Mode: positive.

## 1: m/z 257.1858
70.0671 73
86.0966 15 <C5H12N+>
116.0662 4
144.1011 100 <C7H14NO2+>
257.1841 9 <C13H25N2O3+ precursor>
C13H25N2O3+; most likely C13H24N2O3 as [M+H]+. No structure assigned. Likely class: Carboxylic acids and derivatives. RT = 11.5 min.
Chance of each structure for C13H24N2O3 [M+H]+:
CCOC(=O)C1CCCN1C(=O)C(N)C(C)CC: 0.45
other: 0.55

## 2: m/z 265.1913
109.0769 4 <C6H9N2+>
110.0843 4
121.0774 1
122.0820 1
123.0912 1
134.0897 1
135.0919 6 <C8H11N2+>
149.1074 23 <C9H13N2+>
150.1153 14 <C9H14N2+•>
151.1236 54 <C9H15N2+>
163.1247 3
177.1397 3 <C11H17N2+>
207.1121 1
265.1913 100 <C15H25N2O2+ precursor>
Ion formula C15H25N2O2+; adduct and structure open. RT = 11.7 min

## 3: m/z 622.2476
203.0790 1
230.0899 1
231.0738 2
249.0849 2
267.0968 1
285.1219 1
350.1490 6
378.1435 3
396.1532 14
414.1592 1
447.1974 1
465.2088 1
475.1938 2
493.2062 40 <C24H30N4NaO6+>
511.2295 1
576.2337 5
604.2332 4
620.2665 1
622.2479 100 <C29H37N5NaO9+ precursor>
Ion formula C29H37N5NaO9+; adduct and structure open. This ion alone may not settle the call. RT = 11.3 min

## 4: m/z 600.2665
70.0676 16
120.0816 17 <C8H10N+>
148.0612 3
181.0967 5 <C9H13N2O2+>
199.1063 3
209.0924 4 <C10H13N2O3+>
217.1334 4
227.1027 12 <C10H15N2O4+>
245.1133 100 <C10H17N2O5+>
328.1684 2
356.1624 3
374.1705 7 <C19H24N3O5+>
392.1817 49 <C19H26N3O6+>
425.2196 5
453.2112 5
554.2569 2
582.2603 8 <C29H36N5O8+>
600.2659 28 <C29H38N5O9+ precursor>
C29H38N5O9+; most likely C29H37N5O9 as [M+H]+. No structure assigned. RT = 11.3 min.
Chance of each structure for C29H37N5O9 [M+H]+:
O=C(O)CCC(NC(=O)C1CCCN1C(=O)C(Cc1ccccc1)NC(=O)C1CCCN1C(=O)C1CCC(=O)N1)C(=O)O (in silico): 0.15
other: 0.85

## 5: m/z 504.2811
70.0672 18
72.0816 3
86.0964 4
120.0819 9 <C8H10N+>
141.1063 5
143.1184 12 <C7H15N2O+>
166.0867 7 <C9H12NO2+>
169.0970 5 <C8H13N2O2+>
171.1123 13 <C8H15N2O2+>
181.0842 2
198.1203 4
219.1024 2
229.1544 8 <C11H21N2O3+>
242.1547 2
262.3107 2
263.1380 100
264.1356 5 <C13H18N3O3+>
334.1580 3
334.1821 16 <C22H24NO2+>
453.1735 2
486.2372 10
504.2844 12 <C25H38N5O6+ precursor>
C25H38N5O6+; most likely C25H37N5O6 as [M+H]+. No structure assigned. RT = 11.6 min

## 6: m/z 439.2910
70.0678 16
72.0824 7
86.0994 3
144.1018 44 <C7H14NO2+>
171.1534 5
182.1146 2
199.1458 6 <C10H19N2O2+>
241.1527 100 <C7H21N4O5+>
250.1130 4
319.0562 3
403.1771 5
421.1952 3
421.2227 4
C22H39N4O5+; most likely C22H38N4O5 as [M+H]+. No structure assigned. Likely class: Carboxylic acids and derivatives. RT = 11.5 min.
Chance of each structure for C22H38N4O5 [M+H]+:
CCOC(=O)C1CCCN1C(=O)C1CCCN1C(=O)C(NC(=O)C(N)C(C)C)C(C)C (in silico): 0.15
other: 0.85

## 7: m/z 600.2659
70.0674 19
120.0808 19 <C8H10N+>
148.0599 3
181.0958 7
199.1072 3
209.0909 4
217.1327 6
227.1028 10 <C10H15N2O4+>
245.1132 100 <C10H17N2O5+>
328.1644 2
356.1632 3
374.1694 6
392.1815 48 <C19H26N3O6+>
425.2161 6 <C22H33O8+>
453.2065 4
554.2657 2
582.2572 6 <C29H36N5O8+>
600.2655 27 <C29H38N5O9+ precursor>
C29H38N5O9+; most likely C29H37N5O9 as [M+H]+. No structure assigned. RT = 11.3 min.
Chance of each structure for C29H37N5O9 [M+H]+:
O=C(O)CCC(NC(=O)C1CCCN1C(=O)C(Cc1ccccc1)NC(=O)C1CCCN1C(=O)C1CCC(=O)N1)C(=O)O (in silico): 0.15
other: 0.85

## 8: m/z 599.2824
70.0671 18
84.0463 4
116.0720 2
120.0825 7
129.0686 6
167.0796 4
195.0745 3
212.1067 8 <C14H14NO+>
217.1316 100
240.0902 2
240.1013 11 <C15H14NO2+>
245.1284 33 <C14H17N2O2+>
263.1370 13
292.1339 5 <C19H18NO2+>
309.1510 6
337.1503 53 <C15H21N4O5+>
341.1787 7
360.1916 55 <C19H26N3O4+>
391.0996 3
439.2158 4 <C27H27N4O2+>
448.1733 2
456.2255 38 <C23H30N5O5+>
484.2206 48 <C24H30N5O6+>
582.2558 12 <C29H36N5O8+>
599.2896 36 <C29H39N6O8+ precursor>
C29H39N6O8+; most likely C29H38N6O8 as [M+H]+. No structure assigned. Likely class: Polypeptides. RT = 11.6 min.
Chance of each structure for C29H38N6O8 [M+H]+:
NC(=O)CCC(NC(=O)C1CCC(=O)N1)C(=O)N1CCCC1C(=O)NC(Cc1ccccc1)C(=O)N1CCCC1C(=O)O (in silico): 0.18
other: 0.82

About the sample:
Source given for the study: vinegar
Mass spectrometer: Agilent 5977B,  TripleTOF5600
Material: commercial vinegar
Data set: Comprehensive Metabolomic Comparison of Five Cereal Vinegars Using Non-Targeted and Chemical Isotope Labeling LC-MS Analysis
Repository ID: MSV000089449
